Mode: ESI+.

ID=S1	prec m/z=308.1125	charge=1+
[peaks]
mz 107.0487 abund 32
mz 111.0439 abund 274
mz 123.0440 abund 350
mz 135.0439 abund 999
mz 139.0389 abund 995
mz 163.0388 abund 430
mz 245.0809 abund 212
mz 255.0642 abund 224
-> Ion C15H18NO6+, likely [M+NH4]+ of C15H14O6; structure open. Observed at 245 s.
Structure candidates for C15H14O6 [M+NH4]+, most likely first: O=C(O)C(Cc1ccc(O)c(O)c1)c1ccc(O)c(O)c1 (in silico) (12%); 3,4,2',4',alpha-Pentahydroxydihydrochalcone, O=C(c1ccc(O)cc1O)C(O)Cc1ccc(O)c(O)c1 (3%); 2-(3,4-dihydroxyphenyl)-3,4-dihydro-2H-chromene-3,4,8-triol, Oc1ccc(C2Oc3c(O)cccc3C(O)C2O)cc1O (3%); none of these (82%)
Peak assignments: 111.0439 C6H7O2+; 123.0440 C7H7O2+; 135.0439 C8H7O2+; 139.0389 C7H7O3+; 163.0388 C9H7O3+; 245.0809 C14H13O4+; 255.0642 C15H11O4+

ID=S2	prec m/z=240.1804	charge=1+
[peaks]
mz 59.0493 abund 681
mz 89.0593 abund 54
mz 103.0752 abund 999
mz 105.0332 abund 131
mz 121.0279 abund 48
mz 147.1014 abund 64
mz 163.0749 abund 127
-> C10H22O5, seen as [M+NH4]+; assigned to Tetraglyme, COCCOCCOCCOCCOC. Class: Organooxygen compounds. Observed at 246 s.
Structure candidates for C10H22O5 [M+NH4]+, most likely first: Tetraglyme, COCCOCCOCCOCCOC (97%); none of these (3%)
Peak assignments: 59.0493 C3H7O+; 89.0593 C4H9O2+ from *COCCOC; 103.0752 C5H11O2+ from *CCOCCOC; 147.1014 C7H15O3+ from *CCOCCOCCOC

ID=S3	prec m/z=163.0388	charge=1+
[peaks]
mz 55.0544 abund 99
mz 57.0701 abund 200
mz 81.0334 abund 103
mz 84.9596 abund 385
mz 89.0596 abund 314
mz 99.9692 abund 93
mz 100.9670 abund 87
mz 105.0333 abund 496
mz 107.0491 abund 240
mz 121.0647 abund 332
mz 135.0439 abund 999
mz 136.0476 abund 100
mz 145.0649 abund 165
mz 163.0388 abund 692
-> Composition C9H7O3+; not identified further. Observed at 251 s.
Peak assignments: 81.0334 C5H5O+; 105.0333 C7H5O+; 107.0491 C7H7O+; 135.0439 C8H7O2+; 163.0388 C9H7O3+ precursor

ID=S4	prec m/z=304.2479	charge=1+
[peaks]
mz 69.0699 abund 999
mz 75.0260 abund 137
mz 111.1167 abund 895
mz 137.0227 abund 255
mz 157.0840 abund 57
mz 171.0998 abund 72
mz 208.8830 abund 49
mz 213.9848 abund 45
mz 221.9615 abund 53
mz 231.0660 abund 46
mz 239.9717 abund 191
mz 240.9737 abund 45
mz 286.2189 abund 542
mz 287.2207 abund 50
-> Ion C16H34NO4+, likely [M+NH4]+ of C16H30O4; structure open. Observed at 260 s.
Structure candidates for C16H30O4 [M+NH4]+, most likely first: 2,2,4-Trimethyl-1,3-pentadienol diisobutyrate, CC(C)C(=O)OCC(C)(C)C(OC(=O)C(C)C)C(C)C (32%); (3-butanoyloxy-2,2,4-trimethylpentyl) butanoate, CCCC(=O)OCC(C)(C)C(OC(=O)CCC)C(C)C (5%); 2,4,4-trimethylpentane-1,3-diyl bis(2-methylpropanoate), CC(C)C(=O)OCC(C)C(OC(=O)C(C)C)C(C)(C)C (4%); none of these (59%)
Peak assignments: 69.0699 C5H9+; 111.1167 C8H15+

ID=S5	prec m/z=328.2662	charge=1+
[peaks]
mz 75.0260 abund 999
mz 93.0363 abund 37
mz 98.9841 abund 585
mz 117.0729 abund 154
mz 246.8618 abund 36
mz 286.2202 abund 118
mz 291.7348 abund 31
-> No confident match or formula. Observed at 265 s.

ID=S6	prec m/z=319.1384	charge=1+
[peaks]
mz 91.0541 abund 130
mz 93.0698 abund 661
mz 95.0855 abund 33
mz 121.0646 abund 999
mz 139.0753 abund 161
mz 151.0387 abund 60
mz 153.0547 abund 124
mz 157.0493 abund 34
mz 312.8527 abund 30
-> Ion C14H23O8+, likely [M+H]+ of C14H22O8; structure open. Observed at 283 s.
Peak assignments: 91.0541 C7H7+; 93.0698 C7H9+; 121.0646 C8H9O+; 139.0753 C8H11O2+; 151.0387 C8H7O3+; 153.0547 C8H9O3+

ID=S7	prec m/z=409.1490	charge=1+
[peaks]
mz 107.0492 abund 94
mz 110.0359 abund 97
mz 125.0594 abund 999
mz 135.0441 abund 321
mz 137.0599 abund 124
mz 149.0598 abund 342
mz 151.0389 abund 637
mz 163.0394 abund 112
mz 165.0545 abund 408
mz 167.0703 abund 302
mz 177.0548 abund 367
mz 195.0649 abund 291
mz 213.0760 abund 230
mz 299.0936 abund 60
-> Ion C20H25O9+, likely [M+H]+ of C20H24O9; structure open. Observed at 284 s.
Structure candidates for C20H24O9 [M+H]+, most likely first: COc1cc(C(=O)C(CO)Oc2ccc(C(O)C(O)CO)cc2OC)ccc1O (in silico) (8%); COc1cc(C(O)C(CO)Oc2c(OC)cc(C(=O)CO)cc2OC)ccc1O (3%); none of these (89%)
Peak assignments: 107.0492 C7H7O+; 125.0594 C7H9O2+; 135.0441 C8H7O2+; 137.0599 C8H9O2+; 149.0598 C9H9O2+; 151.0389 C8H7O3+; 163.0394 C9H7O3+; 165.0545 C9H9O3+; 167.0703 C9H11O3+; 177.0548 C10H9O3+; 195.0649 C10H11O4+; 213.0760 C10H13O5+

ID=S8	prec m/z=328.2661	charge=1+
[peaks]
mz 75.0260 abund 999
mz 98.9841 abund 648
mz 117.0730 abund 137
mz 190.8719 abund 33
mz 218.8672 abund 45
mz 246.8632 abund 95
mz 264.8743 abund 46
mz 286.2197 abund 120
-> Not annotated. Observed at 299 s.

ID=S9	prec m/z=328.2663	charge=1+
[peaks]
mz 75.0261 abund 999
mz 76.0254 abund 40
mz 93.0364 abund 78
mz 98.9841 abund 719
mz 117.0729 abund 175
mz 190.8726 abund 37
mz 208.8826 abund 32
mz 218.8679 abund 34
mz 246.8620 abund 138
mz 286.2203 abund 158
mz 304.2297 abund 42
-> Not annotated. Observed at 310 s.

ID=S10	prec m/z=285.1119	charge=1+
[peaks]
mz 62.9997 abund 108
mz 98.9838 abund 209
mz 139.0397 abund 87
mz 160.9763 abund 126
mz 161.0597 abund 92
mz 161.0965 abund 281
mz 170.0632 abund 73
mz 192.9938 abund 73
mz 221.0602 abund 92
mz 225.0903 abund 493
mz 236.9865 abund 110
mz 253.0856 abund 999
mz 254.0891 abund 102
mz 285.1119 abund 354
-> Composition C17H17O4+; not identified further. Observed at 316 s.
Peak assignments: 139.0397 C7H7O3+; 161.0597 C10H9O2+; 161.0965 C11H13O+; 221.0602 C15H9O2+; 225.0903 C15H13O2+; 253.0856 C16H13O3+; 285.1119 C17H17O4+ precursor

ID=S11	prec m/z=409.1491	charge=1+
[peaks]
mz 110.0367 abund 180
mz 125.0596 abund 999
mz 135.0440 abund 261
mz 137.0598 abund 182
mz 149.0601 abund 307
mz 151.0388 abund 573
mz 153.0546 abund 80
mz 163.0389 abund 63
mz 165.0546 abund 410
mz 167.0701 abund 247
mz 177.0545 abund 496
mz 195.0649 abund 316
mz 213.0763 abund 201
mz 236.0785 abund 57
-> Ion C20H25O9+, likely [M+H]+ of C20H24O9; structure open. Observed at 318 s.
Structure candidates for C20H24O9 [M+H]+, most likely first: COc1cc(C(=O)C(CO)Oc2ccc(C(O)C(O)CO)cc2OC)ccc1O (in silico) (8%); COc1cc(C(O)C(CO)Oc2c(OC)cc(C(=O)CO)cc2OC)ccc1O (3%); none of these (89%)
Peak assignments: 110.0367 C6H6O2+•; 125.0596 C7H9O2+; 135.0440 C8H7O2+; 137.0598 C8H9O2+; 149.0601 C9H9O2+; 151.0388 C8H7O3+; 153.0546 C8H9O3+; 163.0389 C9H7O3+; 165.0546 C9H9O3+; 167.0701 C9H11O3+; 177.0545 C10H9O3+; 195.0649 C10H11O4+; 213.0763 C10H13O5+

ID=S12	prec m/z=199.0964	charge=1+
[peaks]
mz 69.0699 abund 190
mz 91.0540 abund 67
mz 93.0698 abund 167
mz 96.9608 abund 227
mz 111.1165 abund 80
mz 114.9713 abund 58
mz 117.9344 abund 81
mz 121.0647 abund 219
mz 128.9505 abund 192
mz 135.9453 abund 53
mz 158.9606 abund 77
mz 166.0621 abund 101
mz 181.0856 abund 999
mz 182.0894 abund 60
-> Ion C10H15O4+, likely [M+H]+ of C10H14O4; structure open. Class: Phenols. Observed at 322 s.
Peak assignments: 69.0699 C5H9+; 91.0540 C7H7+; 93.0698 C7H9+; 111.1165 C8H15+; 121.0647 C8H9O+; 166.0621 C9H10O3+•; 181.0856 C10H13O3+

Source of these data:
Listed for the study as a whole: Aspergillaceae sp., Meruliaceae sp.
Mass spectrometer: Q Exactive Plus
Study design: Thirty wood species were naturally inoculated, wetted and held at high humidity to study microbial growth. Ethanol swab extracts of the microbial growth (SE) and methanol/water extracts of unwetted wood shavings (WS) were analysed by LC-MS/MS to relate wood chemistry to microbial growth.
Extract: 50/50 methanol/water
Material: unwetted wood shavings
Data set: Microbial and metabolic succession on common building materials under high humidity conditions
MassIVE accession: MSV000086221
